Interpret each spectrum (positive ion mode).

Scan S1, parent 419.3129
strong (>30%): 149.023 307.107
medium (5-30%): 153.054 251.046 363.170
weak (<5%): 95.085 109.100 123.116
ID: C26H43O4+; most likely C26H42O4 as [M+H]+. No structure assigned. Likely class: Benzene and substituted derivatives. Estimated probability 0.94. Eluted at 1834 s.
Annotated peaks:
m/z 153.054 C8H9O3+
m/z 149.023 C8H5O3+
Possible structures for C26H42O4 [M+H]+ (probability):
30% Diisononyl phthalate, CC(C)CCCCCCOC(=O)c1ccccc1C(=O)OCCCCCCC(C)C
4% Octyl decyl phthalate, CCCCCCCCCCOC(=O)c1ccccc1C(=O)OCCCCCCCC
66% something else

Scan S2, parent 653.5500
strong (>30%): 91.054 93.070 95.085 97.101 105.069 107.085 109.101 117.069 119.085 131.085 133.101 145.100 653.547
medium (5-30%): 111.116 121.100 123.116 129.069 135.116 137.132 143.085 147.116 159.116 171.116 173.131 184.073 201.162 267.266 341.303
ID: The ion is C43H73O4+. Likely class: Glycerolipids. Estimated probability 0.98. Eluted at 1719 s.
Annotated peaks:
m/z 653.547 C43H73O4+ precursor
m/z 341.303 C21H41O3+
m/z 267.266 C18H35O+
m/z 201.162 C15H21+
m/z 184.073 C9H12O4+•
m/z 173.131 C13H17+
m/z 171.116 C13H15+
m/z 159.116 C12H15+
m/z 147.116 C11H15+
m/z 145.100 C11H13+
m/z 143.085 C11H11+
m/z 137.132 C10H17+
m/z 135.116 C10H15+
m/z 133.101 C10H13+
m/z 131.085 C10H11+
m/z 129.069 C10H9+
m/z 123.116 C9H15+
m/z 121.100 C9H13+
m/z 119.085 C9H11+
m/z 117.069 C9H9+
m/z 111.116 C8H15+
m/z 109.101 C8H13+
m/z 107.085 C8H11+
m/z 105.069 C8H9+
m/z 97.101 C7H13+
m/z 95.085 C7H11+
m/z 93.070 C7H9+
m/z 91.054 C7H7+

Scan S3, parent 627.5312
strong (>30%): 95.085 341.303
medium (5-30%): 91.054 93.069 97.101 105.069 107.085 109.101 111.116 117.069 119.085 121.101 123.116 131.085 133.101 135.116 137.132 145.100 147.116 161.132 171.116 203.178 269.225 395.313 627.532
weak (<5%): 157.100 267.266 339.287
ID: C41H71O4+; most likely C41H72O5 as [M+H-H2O]+. No structure assigned. Likely class: Glycerolipids. Estimated probability 0.95. Eluted at 1842 s.
Annotated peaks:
m/z 627.532 C41H71O4+ precursor
m/z 395.313 C24H43O4+
m/z 341.303 C21H41O3+
m/z 339.287 C21H39O3+
m/z 269.225 C20H29+
m/z 267.266 C18H35O+
m/z 203.178 C15H23+
m/z 171.116 C13H15+
m/z 161.132 C12H17+
m/z 157.100 C12H13+
m/z 147.116 C11H15+
m/z 145.100 C11H13+
m/z 137.132 C10H17+
m/z 135.116 C10H15+
m/z 133.101 C10H13+
m/z 131.085 C10H11+
m/z 123.116 C9H15+
m/z 121.101 C9H13+
m/z 119.085 C9H11+
m/z 117.069 C9H9+
m/z 111.116 C8H15+
m/z 109.101 C8H13+
m/z 107.085 C8H11+
m/z 105.069 C8H9+
m/z 97.101 C7H13+
m/z 95.085 C7H11+
m/z 93.069 C7H9+
m/z 91.054 C7H7+

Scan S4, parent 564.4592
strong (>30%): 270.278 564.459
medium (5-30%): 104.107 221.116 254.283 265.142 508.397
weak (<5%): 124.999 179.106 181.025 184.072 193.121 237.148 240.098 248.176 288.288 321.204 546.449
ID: Ion C34H62NO5+; neutral C34H61NO5, RDBE 5; structure open. Eluted at 1838 s.
Annotated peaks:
m/z 564.459 C34H62NO5+ precursor
m/z 508.397 C30H54NO5+ loss of C4H8
m/z 270.278 C17H36NO+
m/z 265.142 C15H21O4+
m/z 254.283 C17H36N+
m/z 221.116 C13H17O3+
m/z 104.107 C5H14NO+

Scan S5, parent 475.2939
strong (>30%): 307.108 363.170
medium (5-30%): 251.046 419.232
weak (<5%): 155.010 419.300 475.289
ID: C28H44O4P+; most likely C28H43O4P as [M+H]+. No structure assigned. Likely class: Organic phosphoric acids and derivatives. Estimated probability 0.99. Eluted at 1839 s.
Annotated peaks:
m/z 419.232 C24H36O4P+ loss of C4H8
m/z 363.170 C20H28O4P+ loss of C8H16
m/z 307.108 C16H20O4P+ loss of C12H24
m/z 251.046 C12H12O4P+
Possible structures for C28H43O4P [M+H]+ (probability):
36% bis(2,4-ditert-butylphenyl) hydrogen phosphate, CC(C)(C)c1ccc(OP(=O)(O)Oc2ccc(C(C)(C)C)cc2C(C)(C)C)c(C(C)(C)C)c1
64% something else

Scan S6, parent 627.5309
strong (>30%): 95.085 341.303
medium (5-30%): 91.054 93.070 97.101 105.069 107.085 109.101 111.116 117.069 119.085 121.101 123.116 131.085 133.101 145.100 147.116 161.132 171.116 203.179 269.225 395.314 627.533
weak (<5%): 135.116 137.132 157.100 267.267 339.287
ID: C41H71O4+; most likely C41H72O5 as [M+H-H2O]+. No structure assigned. Likely class: Glycerolipids. Estimated probability 0.95. Eluted at 1720 s.
Annotated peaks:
m/z 627.533 C41H71O4+ precursor
m/z 395.314 C24H43O4+
m/z 341.303 C21H41O3+
m/z 339.287 C21H39O3+
m/z 269.225 C20H29+
m/z 267.267 C18H35O+
m/z 203.179 C15H23+
m/z 171.116 C13H15+
m/z 161.132 C12H17+
m/z 147.116 C11H15+
m/z 145.100 C11H13+
m/z 137.132 C10H17+
m/z 135.116 C10H15+
m/z 133.101 C10H13+
m/z 131.085 C10H11+
m/z 123.116 C9H15+
m/z 121.101 C9H13+
m/z 119.085 C9H11+
m/z 117.069 C9H9+
m/z 111.116 C8H15+
m/z 109.101 C8H13+
m/z 107.085 C8H11+
m/z 105.069 C8H9+
m/z 97.101 C7H13+
m/z 95.085 C7H11+
m/z 93.070 C7H9+
m/z 91.054 C7H7+

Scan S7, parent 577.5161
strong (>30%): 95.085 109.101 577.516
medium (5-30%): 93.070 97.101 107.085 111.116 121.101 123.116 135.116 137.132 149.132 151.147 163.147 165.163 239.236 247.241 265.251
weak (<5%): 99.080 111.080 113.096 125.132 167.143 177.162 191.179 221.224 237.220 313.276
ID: The ion is C37H69O4+. Likely class: Glycerolipids. Estimated probability 1.00. Eluted at 1732 s.
Annotated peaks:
m/z 577.516 C37H69O4+ precursor
m/z 265.251 C18H33O+
m/z 247.241 C18H31+
m/z 239.236 C16H31O+
m/z 165.163 C12H21+
m/z 163.147 C12H19+
m/z 151.147 C11H19+
m/z 149.132 C11H17+
m/z 137.132 C10H17+
m/z 135.116 C10H15+
m/z 125.132 C9H17+
m/z 123.116 C9H15+
m/z 121.101 C9H13+
m/z 111.116 C8H15+
m/z 111.080 C7H11O+
m/z 109.101 C8H13+
m/z 107.085 C8H11+
m/z 99.080 C6H11O+
m/z 97.101 C7H13+
m/z 95.085 C7H11+
m/z 93.070 C7H9+

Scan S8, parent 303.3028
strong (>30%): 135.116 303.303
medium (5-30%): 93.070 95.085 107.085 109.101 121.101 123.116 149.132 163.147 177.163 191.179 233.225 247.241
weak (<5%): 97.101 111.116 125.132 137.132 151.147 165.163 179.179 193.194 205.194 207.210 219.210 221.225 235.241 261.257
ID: The ion is C22H39+. Estimated probability 1.00. Eluted at 1748 s.
Annotated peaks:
m/z 303.303 C22H39+ precursor
m/z 261.257 C19H33+ loss of C3H6
m/z 247.241 C18H31+ loss of C4H8
m/z 233.225 C17H29+ loss of C5H10
m/z 221.225 C16H29+ loss of C6H10
m/z 219.210 C16H27+ loss of C6H12
m/z 207.210 C15H27+ loss of C7H12
m/z 205.194 C15H25+ loss of C7H14
m/z 191.179 C14H23+ loss of C8H16
m/z 177.163 C13H21+ loss of C9H18
m/z 165.163 C12H21+ loss of C10H18
m/z 163.147 C12H19+ loss of C10H20
m/z 151.147 C11H19+ loss of C11H20
m/z 149.132 C11H17+ loss of C11H22
m/z 137.132 C10H17+ loss of C12H22
m/z 135.116 C10H15+ loss of C12H24
m/z 123.116 C9H15+ loss of C13H24
m/z 121.101 C9H13+ loss of C13H26
m/z 111.116 C8H15+ loss of C14H24
m/z 109.101 C8H13+ loss of C14H26
m/z 107.085 C8H11+ loss of C14H28
m/z 97.101 C7H13+
m/z 95.085 C7H11+
m/z 93.070 C7H9+
Possible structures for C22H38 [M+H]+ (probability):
11% CCC=CCC=CCC=CCC=CCCCCCCCCC (in silico)
89% something else

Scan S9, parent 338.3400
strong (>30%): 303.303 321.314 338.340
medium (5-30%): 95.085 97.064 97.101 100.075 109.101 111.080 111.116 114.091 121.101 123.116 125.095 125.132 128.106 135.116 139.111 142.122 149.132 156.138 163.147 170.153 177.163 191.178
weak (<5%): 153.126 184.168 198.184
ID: C22H44NO+; most likely C22H43NO as [M+H]+. No structure assigned. Likely class: Fatty Acyls. Estimated probability 0.97. Eluted at 1793 s.
Annotated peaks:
m/z 338.340 C22H44NO+ precursor
m/z 321.314 C22H41O+ loss of NH3
m/z 303.303 C22H39+ loss of H2O + NH3
m/z 198.184 C12H24NO+ loss of C10H20
m/z 184.168 C11H22NO+ loss of C11H22
m/z 177.163 C13H21+ loss of C9H23NO
m/z 170.153 C10H20NO+ loss of C12H24
m/z 163.147 C12H19+ loss of C10H25NO
m/z 156.138 C9H18NO+ loss of C13H26
m/z 153.126 C10H17O+ loss of C12H27N
m/z 149.132 C11H17+ loss of C11H27NO
m/z 142.122 C8H16NO+ loss of C14H28
m/z 139.111 C9H15O+ loss of C13H29N
m/z 135.116 C10H15+
m/z 128.106 C7H14NO+
m/z 125.132 C9H17+
m/z 125.095 C8H13O+
m/z 123.116 C9H15+
m/z 121.101 C9H13+
m/z 114.091 C6H12NO+
m/z 111.116 C8H15+
m/z 111.080 C7H11O+
m/z 109.101 C8H13+
m/z 100.075 C5H10NO+
m/z 97.101 C7H13+
m/z 97.064 C6H9O+
m/z 95.085 C7H11+

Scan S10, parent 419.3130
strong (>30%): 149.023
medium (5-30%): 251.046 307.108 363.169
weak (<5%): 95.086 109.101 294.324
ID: C26H43O4+; most likely C26H42O4 as [M+H]+. No structure assigned. Likely class: Benzene and substituted derivatives. Estimated probability 0.94. Eluted at 1767 s.
Annotated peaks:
m/z 149.023 C8H5O3+
Possible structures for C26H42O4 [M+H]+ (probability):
30% Diisononyl phthalate, CC(C)CCCCCCOC(=O)c1ccccc1C(=O)OCCCCCCC(C)C
4% Octyl decyl phthalate, CCCCCCCCCCOC(=O)c1ccccc1C(=O)OCCCCCCCC
66% something else

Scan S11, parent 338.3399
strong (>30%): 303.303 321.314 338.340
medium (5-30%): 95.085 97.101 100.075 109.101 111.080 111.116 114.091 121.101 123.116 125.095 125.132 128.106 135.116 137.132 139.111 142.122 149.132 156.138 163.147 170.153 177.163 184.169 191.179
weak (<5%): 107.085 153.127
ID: C22H44NO+; most likely C22H43NO as [M+H]+. No structure assigned. Likely class: Fatty Acyls. Estimated probability 0.98. Eluted at 1854 s.
Annotated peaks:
m/z 338.340 C22H44NO+ precursor
m/z 321.314 C22H41O+ loss of NH3
m/z 303.303 C22H39+ loss of H2O + NH3
m/z 184.169 C11H22NO+ loss of C11H22
m/z 177.163 C13H21+ loss of C9H23NO
m/z 170.153 C10H20NO+ loss of C12H24
m/z 163.147 C12H19+ loss of C10H25NO
m/z 156.138 C9H18NO+ loss of C13H26
m/z 153.127 C10H17O+ loss of C12H27N
m/z 149.132 C11H17+ loss of C11H27NO
m/z 142.122 C8H16NO+ loss of C14H28
m/z 139.111 C9H15O+ loss of C13H29N
m/z 137.132 C10H17+
m/z 135.116 C10H15+
m/z 128.106 C7H14NO+
m/z 125.132 C9H17+
m/z 125.095 C8H13O+
m/z 123.116 C9H15+
m/z 121.101 C9H13+
m/z 114.091 C6H12NO+
m/z 111.116 C8H15+
m/z 111.080 C7H11O+
m/z 109.101 C8H13+
m/z 107.085 C8H11+
m/z 100.075 C5H10NO+
m/z 97.101 C7H13+
m/z 95.085 C7H11+

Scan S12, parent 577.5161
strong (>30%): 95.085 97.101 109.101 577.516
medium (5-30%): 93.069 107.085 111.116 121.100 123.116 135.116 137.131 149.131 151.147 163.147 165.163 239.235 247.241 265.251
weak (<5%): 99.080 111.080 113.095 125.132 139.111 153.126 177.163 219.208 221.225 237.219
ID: The ion is C37H69O4+. Likely class: Glycerolipids. Estimated probability 1.00. Eluted at 1855 s.
Annotated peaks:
m/z 577.516 C37H69O4+ precursor
m/z 265.251 C18H33O+
m/z 247.241 C18H31+
m/z 239.235 C16H31O+
m/z 165.163 C12H21+
m/z 163.147 C12H19+
m/z 153.126 C10H17O+
m/z 151.147 C11H19+
m/z 149.131 C11H17+
m/z 137.131 C10H17+
m/z 135.116 C10H15+
m/z 125.132 C9H17+
m/z 123.116 C9H15+
m/z 121.100 C9H13+
m/z 113.095 C7H13O+
m/z 111.116 C8H15+
m/z 109.101 C8H13+
m/z 107.085 C8H11+
m/z 97.101 C7H13+
m/z 95.085 C7H11+
m/z 93.069 C7H9+

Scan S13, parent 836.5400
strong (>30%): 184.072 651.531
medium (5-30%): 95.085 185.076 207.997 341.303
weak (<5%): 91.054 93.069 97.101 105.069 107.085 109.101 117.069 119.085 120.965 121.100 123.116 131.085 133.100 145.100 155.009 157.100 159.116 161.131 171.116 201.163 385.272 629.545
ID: phosphatidylserine; PS 40:6; C46H78NO10P; [M+H]+. Eluted at 1717 s.
Annotated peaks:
m/z 341.303 C21H41O3+
m/z 131.085 C10H11+
m/z 109.101 C8H13+
m/z 95.085 C7H11+
m/z 91.054 C7H7+

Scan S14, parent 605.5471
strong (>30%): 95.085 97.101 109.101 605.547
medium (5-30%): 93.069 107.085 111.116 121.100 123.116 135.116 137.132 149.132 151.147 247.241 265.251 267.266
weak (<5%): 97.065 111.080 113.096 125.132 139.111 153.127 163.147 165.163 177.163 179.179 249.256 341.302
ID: The ion is C39H73O4+. Likely class: Glycerolipids. Estimated probability 0.96. Eluted at 1831 s.
Annotated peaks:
m/z 605.547 C39H73O4+ precursor
m/z 341.302 C21H41O3+
m/z 267.266 C18H35O+
m/z 265.251 C18H33O+
m/z 249.256 C18H33+
m/z 247.241 C18H31+
m/z 165.163 C12H21+
m/z 163.147 C12H19+
m/z 153.127 C10H17O+
m/z 151.147 C11H19+
m/z 149.132 C11H17+
m/z 137.132 C10H17+
m/z 135.116 C10H15+
m/z 123.116 C9H15+
m/z 121.100 C9H13+
m/z 111.116 C8H15+
m/z 109.101 C8H13+
m/z 107.085 C8H11+
m/z 97.101 C7H13+
m/z 95.085 C7H11+
m/z 93.069 C7H9+

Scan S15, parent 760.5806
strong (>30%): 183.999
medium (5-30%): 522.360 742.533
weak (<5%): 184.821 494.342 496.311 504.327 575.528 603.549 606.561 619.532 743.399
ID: Not annotated. Eluted at 1702 s.

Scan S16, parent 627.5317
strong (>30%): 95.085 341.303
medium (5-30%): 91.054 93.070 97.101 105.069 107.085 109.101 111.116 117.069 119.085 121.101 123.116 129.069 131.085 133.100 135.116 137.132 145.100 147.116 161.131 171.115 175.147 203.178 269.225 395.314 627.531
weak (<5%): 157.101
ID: C41H71O4+; most likely C41H72O5 as [M+H-H2O]+. No structure assigned. Likely class: Glycerolipids. Estimated probability 0.95. Eluted at 1781 s.
Annotated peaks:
m/z 627.531 C41H71O4+ precursor
m/z 395.314 C24H43O4+
m/z 341.303 C21H41O3+
m/z 269.225 C20H29+
m/z 203.178 C15H23+
m/z 175.147 C13H19+
m/z 171.115 C13H15+
m/z 161.131 C12H17+
m/z 157.101 C12H13+
m/z 147.116 C11H15+
m/z 145.100 C11H13+
m/z 137.132 C10H17+
m/z 135.116 C10H15+
m/z 133.100 C10H13+
m/z 131.085 C10H11+
m/z 129.069 C10H9+
m/z 123.116 C9H15+
m/z 121.101 C9H13+
m/z 119.085 C9H11+
m/z 117.069 C9H9+
m/z 111.116 C8H15+
m/z 109.101 C8H13+
m/z 107.085 C8H11+
m/z 105.069 C8H9+
m/z 97.101 C7H13+
m/z 95.085 C7H11+
m/z 93.070 C7H9+
m/z 91.054 C7H7+

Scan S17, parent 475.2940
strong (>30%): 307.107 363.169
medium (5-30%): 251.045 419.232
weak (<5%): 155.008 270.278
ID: C28H44O4P+; most likely C28H43O4P as [M+H]+. No structure assigned. Likely class: Organic phosphoric acids and derivatives. Estimated probability 0.99. Eluted at 1774 s.
Annotated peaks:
m/z 419.232 C24H36O4P+ loss of C4H8
m/z 363.169 C20H28O4P+ loss of C8H16
m/z 307.107 C16H20O4P+ loss of C12H24
m/z 251.045 C12H12O4P+
Possible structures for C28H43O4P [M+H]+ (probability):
36% bis(2,4-ditert-butylphenyl) hydrogen phosphate, CC(C)(C)c1ccc(OP(=O)(O)Oc2ccc(C(C)(C)C)cc2C(C)(C)C)c(C(C)(C)C)c1
64% something else

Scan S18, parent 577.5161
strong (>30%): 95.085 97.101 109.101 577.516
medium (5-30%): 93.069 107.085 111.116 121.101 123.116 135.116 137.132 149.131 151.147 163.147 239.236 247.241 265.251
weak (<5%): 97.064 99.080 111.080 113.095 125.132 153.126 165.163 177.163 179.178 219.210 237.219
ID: The ion is C37H69O4+. Likely class: Glycerolipids. Estimated probability 1.00. Eluted at 1794 s.
Annotated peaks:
m/z 577.516 C37H69O4+ precursor
m/z 265.251 C18H33O+
m/z 247.241 C18H31+
m/z 239.236 C16H31O+
m/z 165.163 C12H21+
m/z 163.147 C12H19+
m/z 151.147 C11H19+
m/z 149.131 C11H17+
m/z 137.132 C10H17+
m/z 135.116 C10H15+
m/z 125.132 C9H17+
m/z 123.116 C9H15+
m/z 121.101 C9H13+
m/z 113.095 C7H13O+
m/z 111.116 C8H15+
m/z 109.101 C8H13+
m/z 107.085 C8H11+
m/z 97.101 C7H13+
m/z 95.085 C7H11+
m/z 93.069 C7H9+

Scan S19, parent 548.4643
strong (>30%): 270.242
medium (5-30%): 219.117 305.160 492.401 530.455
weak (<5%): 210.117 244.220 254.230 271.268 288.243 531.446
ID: Tentative composition C34H62NO4+. This ion alone may not settle the call. Estimated probability 0.63. Eluted at 1801 s.
Annotated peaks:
m/z 530.455 C34H60NO3+ loss of H2O
m/z 492.401 C30H54NO4+ loss of C4H8
m/z 270.242 C16H32NO2+
m/z 219.117 C17H15+

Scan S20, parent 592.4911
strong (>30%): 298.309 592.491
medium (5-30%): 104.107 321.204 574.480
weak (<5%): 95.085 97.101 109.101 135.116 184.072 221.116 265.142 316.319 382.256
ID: C36H66NO5+ fits the precursor and fragments; [M+H]+ of C36H65NO5. Structure not assigned. Eluted at 1819 s.
Annotated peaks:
m/z 592.491 C36H66NO5+ precursor
m/z 574.480 C36H64NO4+ loss of H2O
m/z 321.204 C19H29O4+
m/z 298.309 C19H40NO+
m/z 104.107 C5H14NO+

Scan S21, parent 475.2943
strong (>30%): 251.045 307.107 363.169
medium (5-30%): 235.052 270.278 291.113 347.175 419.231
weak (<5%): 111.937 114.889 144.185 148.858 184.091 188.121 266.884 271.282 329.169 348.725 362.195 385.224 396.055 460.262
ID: C28H44O4P+; most likely C28H43O4P as [M+H]+. No structure assigned. Likely class: Organic phosphoric acids and derivatives. Estimated probability 0.97. Eluted at 1711 s.
Annotated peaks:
m/z 419.231 C24H36O4P+ loss of C4H8
m/z 363.169 C20H28O4P+ loss of C8H16
m/z 347.175 C20H28O3P+ loss of C8H16O
m/z 307.107 C16H20O4P+ loss of C12H24
m/z 291.113 C16H20O3P+ loss of C12H24O
m/z 251.045 C12H12O4P+
m/z 235.052 C12H12O3P+
Possible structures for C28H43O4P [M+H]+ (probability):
35% bis(2,4-ditert-butylphenyl) hydrogen phosphate, CC(C)(C)c1ccc(OP(=O)(O)Oc2ccc(C(C)(C)C)cc2C(C)(C)C)c(C(C)(C)C)c1
65% something else

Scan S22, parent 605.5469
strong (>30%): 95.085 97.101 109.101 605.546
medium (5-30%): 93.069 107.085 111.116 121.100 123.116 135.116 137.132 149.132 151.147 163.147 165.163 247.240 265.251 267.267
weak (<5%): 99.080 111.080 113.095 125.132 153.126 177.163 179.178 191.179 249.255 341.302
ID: C39H73O4+; most likely C39H74O5 as [M+H-H2O]+. No structure assigned. Likely class: Glycerolipids. Estimated probability 0.95. Eluted at 1765 s.
Annotated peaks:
m/z 605.546 C39H73O4+ precursor
m/z 267.267 C18H35O+
m/z 265.251 C18H33O+
m/z 247.240 C18H31+
m/z 165.163 C12H21+
m/z 163.147 C12H19+
m/z 153.126 C10H17O+
m/z 151.147 C11H19+
m/z 149.132 C11H17+
m/z 137.132 C10H17+
m/z 135.116 C10H15+
m/z 125.132 C9H17+
m/z 123.116 C9H15+
m/z 121.100 C9H13+
m/z 111.116 C8H15+
m/z 109.101 C8H13+
m/z 107.085 C8H11+
m/z 97.101 C7H13+
m/z 95.085 C7H11+
m/z 93.069 C7H9+

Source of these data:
Organism or sample type: Homo sapiens
Mass spectrometer: LTQ Orbitrap Velos
Preparation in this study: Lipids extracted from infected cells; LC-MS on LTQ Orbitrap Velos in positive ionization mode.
Sample metadata: treatment: icSARS-CoV infection; strain: 2B4; method: lipidomics, positive ionization, LTQ Orbitrap Velos; dose: MOI 5; material: cells; time: 0 h post-infection
Dataset: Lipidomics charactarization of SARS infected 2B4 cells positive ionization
